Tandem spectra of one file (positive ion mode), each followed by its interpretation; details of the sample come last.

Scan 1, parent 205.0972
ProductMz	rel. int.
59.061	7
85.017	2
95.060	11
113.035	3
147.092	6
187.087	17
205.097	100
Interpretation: Ion C11H13N2O2+, likely [M+H]+ of C11H12N2O2; structure open. RT 0.5 min.
Peak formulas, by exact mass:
- 205.097 C11H13N2O2+ precursor
- 187.087 C11H11N2O+ (loss of H2O)
- 147.092 C9H11N2+ (loss of C2H2O2)
- 113.035 C4H5N2O2+ (loss of C7H8)
- 95.060 C5H7N2+ (loss of C6H6O2)
- 59.061 C2H7N2+ (loss of C9H6O2)

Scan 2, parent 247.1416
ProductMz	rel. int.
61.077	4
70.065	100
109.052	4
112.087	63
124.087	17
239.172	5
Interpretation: Ion formula C12H20N2NaO2+; adduct and structure open. Another ion of the same compound would help confirm this. RT 0.6 min.
Peak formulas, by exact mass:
- 70.065 C4H8N+ (loss of C8H12NNaO2)

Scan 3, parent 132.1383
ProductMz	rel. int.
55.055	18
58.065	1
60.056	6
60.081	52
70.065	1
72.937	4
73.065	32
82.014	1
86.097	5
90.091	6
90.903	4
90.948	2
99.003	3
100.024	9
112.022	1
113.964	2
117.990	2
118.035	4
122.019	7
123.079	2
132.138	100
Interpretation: Ion formula C7H18NO+; adduct and structure open. RT 0.3 min.
Chance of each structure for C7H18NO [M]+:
- 3-hydroxybutan-2-yl(trimethyl)azanium, CC(O)C(C)[N+](C)(C)C (8%)
- 4-hydroxybutyl(trimethyl)azanium, C[N+](C)(C)CCCCO (8%)
- 2-hydroxybutyl(trimethyl)azanium, CCC(O)C[N+](C)(C)C (7%)
- not listed (77%)
Peak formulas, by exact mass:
- 132.138 C7H18NO+ precursor
- 90.091 C4H12NO+ (loss of C3H6)
- 86.097 C5H12N+ (loss of C2H6O)
- 73.065 C4H9O+ (loss of C3H9N)
- 60.081 C3H10N+ (loss of C4H8O)
- 55.055 C4H7+ (loss of C3H11NO)

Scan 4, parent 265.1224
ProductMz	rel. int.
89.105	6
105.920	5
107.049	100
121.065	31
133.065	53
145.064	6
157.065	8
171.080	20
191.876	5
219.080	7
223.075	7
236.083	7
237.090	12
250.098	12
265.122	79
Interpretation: Ion formula C18H17O2+; adduct and structure open. RT 3.2 min.
Peak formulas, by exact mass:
- 265.122 C18H17O2+ precursor
- 250.098 C17H14O2+•
- 237.090 C16H13O2+ (loss of C2H4)
- 223.075 C15H11O2+ (loss of C3H6)
- 219.080 C16H11O+ (loss of C2H6O)
- 171.080 C12H11O+ (loss of C6H6O)
- 157.065 C11H9O+ (loss of C7H8O)
- 145.064 C10H9O+ (loss of C8H8O)
- 133.065 C9H9O+ (loss of C9H8O)
- 121.065 C8H9O+ (loss of C10H8O)
- 107.049 C7H7O+ (loss of C11H10O)

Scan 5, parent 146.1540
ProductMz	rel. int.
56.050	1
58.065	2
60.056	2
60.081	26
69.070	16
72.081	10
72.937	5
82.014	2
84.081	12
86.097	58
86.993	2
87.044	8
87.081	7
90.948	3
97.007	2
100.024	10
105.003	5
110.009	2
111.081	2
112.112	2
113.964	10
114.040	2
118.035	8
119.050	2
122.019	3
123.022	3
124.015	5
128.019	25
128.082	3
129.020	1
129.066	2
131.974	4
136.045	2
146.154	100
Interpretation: Ion formula C8H20NO+; adduct and structure open. RT 0.4 min.
Chance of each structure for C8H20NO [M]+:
- 2-hydroxypentyl(trimethyl)azanium, CCCC(O)C[N+](C)(C)C (39%)
- 5-hydroxypentyl(trimethyl)azanium, C[N+](C)(C)CCCCCO (19%)
- (3-hydroxy-2-methylbutyl)-trimethylazanium, CC(O)C(C)C[N+](C)(C)C (5%)
- not listed (37%)
Peak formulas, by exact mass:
- 146.154 C8H20NO+ precursor
- 87.081 C5H11O+ (loss of C3H9N)
- 86.097 C5H12N+ (loss of C3H8O)
- 84.081 C5H10N+ (loss of C3H10O)
- 72.081 C4H10N+ (loss of C4H10O)
- 69.070 C5H9+ (loss of C3H11NO)
- 60.081 C3H10N+ (loss of C5H10O)

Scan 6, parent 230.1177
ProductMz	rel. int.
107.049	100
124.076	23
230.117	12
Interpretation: Ion formula C14H16NO2+; adduct and structure open. RT 2.8 min.
Peak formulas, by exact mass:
- 230.117 C14H16NO2+ precursor
- 124.076 C7H10NO+ (loss of C7H6O)
- 107.049 C7H7O+ (loss of C7H9NO)

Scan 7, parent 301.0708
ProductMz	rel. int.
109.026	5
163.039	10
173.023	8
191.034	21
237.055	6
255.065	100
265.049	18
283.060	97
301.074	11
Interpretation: Ion formula C16H13O6+; adduct and structure open. RT 3.2 min.
Peak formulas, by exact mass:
- 301.074 C16H13O6+ precursor
- 283.060 C16H11O5+ (loss of H2O)
- 265.049 C16H9O4+ (loss of 2 H2O)
- 255.065 C15H11O4+ (loss of CH2O2)
- 237.055 C15H9O3+ (loss of CH2O2 + H2O)
- 191.034 C10H7O4+ (loss of C6H6O2)
- 163.039 C9H7O3+ (loss of C7H6O3)

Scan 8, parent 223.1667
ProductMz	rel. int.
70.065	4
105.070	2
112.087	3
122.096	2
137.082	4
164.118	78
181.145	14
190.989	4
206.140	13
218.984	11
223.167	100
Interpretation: Ion C10H19N6+, likely [M+H]+ of C10H18N6; structure open. RT 0.3 min.
Peak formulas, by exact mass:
- 223.167 C10H19N6+ precursor
- 206.140 C10H16N5+ (loss of NH3)
- 181.145 C9H17N4+ (loss of CH2N2)
- 164.118 C9H14N3+ (loss of CH5N3)
- 137.082 C6H9N4+ (loss of C4H10N2)
- 112.087 C5H10N3+ (loss of C5H9N3)
- 70.065 C4H8N+ (loss of C6H11N5)

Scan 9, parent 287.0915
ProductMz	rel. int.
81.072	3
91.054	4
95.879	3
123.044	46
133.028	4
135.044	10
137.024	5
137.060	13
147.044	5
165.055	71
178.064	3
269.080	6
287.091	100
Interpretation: Ion C16H15O5+, likely [M+H]+ of C16H14O5; structure open. RT 2.9 min.
Peak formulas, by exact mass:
- 287.091 C16H15O5+ precursor
- 165.055 C9H9O3+ (loss of C7H6O2)
- 147.044 C9H7O2+ (loss of C7H8O3)
- 137.060 C8H9O2+ (loss of C8H6O3)
- 137.024 C7H5O3+ (loss of C9H10O2)
- 135.044 C8H7O2+ (loss of C8H8O3)
- 133.028 C8H5O2+ (loss of C8H10O3)
- 123.044 C7H7O2+ (loss of C9H8O3)
- 91.054 C7H7+ (loss of C9H8O5)

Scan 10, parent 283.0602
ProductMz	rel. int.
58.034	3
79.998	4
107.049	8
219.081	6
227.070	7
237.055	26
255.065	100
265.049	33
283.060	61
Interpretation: Ion formula C16H11O5+; adduct and structure open. RT 3.2 min.
Peak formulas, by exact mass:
- 283.060 C16H11O5+ precursor
- 265.049 C16H9O4+ (loss of H2O)
- 255.065 C15H11O4+ (loss of CO)
- 237.055 C15H9O3+ (loss of CH2O2)
- 227.070 C14H11O3+ (loss of C2O2)

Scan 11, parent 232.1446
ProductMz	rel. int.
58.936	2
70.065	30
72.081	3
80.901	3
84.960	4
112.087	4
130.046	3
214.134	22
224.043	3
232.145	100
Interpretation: Ion formula probably C13H18N3O+. RT 2.7 min.
Peak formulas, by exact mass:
- 232.145 C13H18N3O+ precursor
- 214.134 C13H16N3+ (loss of H2O)
- 112.087 C5H10N3+ (loss of C8H8O)
- 72.081 C4H10N+ (loss of C9H8N2O)
- 70.065 C4H8N+ (loss of C9H10N2O)

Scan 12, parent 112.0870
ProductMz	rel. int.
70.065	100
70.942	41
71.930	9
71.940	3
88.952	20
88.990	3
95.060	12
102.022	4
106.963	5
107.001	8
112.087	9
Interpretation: Ion formula C5H10N3+; adduct and structure open. RT 0.5 min.
Chance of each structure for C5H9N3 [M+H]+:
- 2,5-dihydropyrrole-1-carboximidamide, N=C(N)N1CC=CC1 (29%)
- pyrrolidin-2-ylcyanamide, N#CNC1CCCN1 (17%)
- not listed (54%)
Peak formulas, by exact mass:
- 112.087 C5H10N3+ precursor
- 95.060 C5H7N2+ (loss of NH3)
- 70.065 C4H8N+ (loss of CH2N2)

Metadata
Source given for the study: environmental samples
MS platform: Q Exactive
Sample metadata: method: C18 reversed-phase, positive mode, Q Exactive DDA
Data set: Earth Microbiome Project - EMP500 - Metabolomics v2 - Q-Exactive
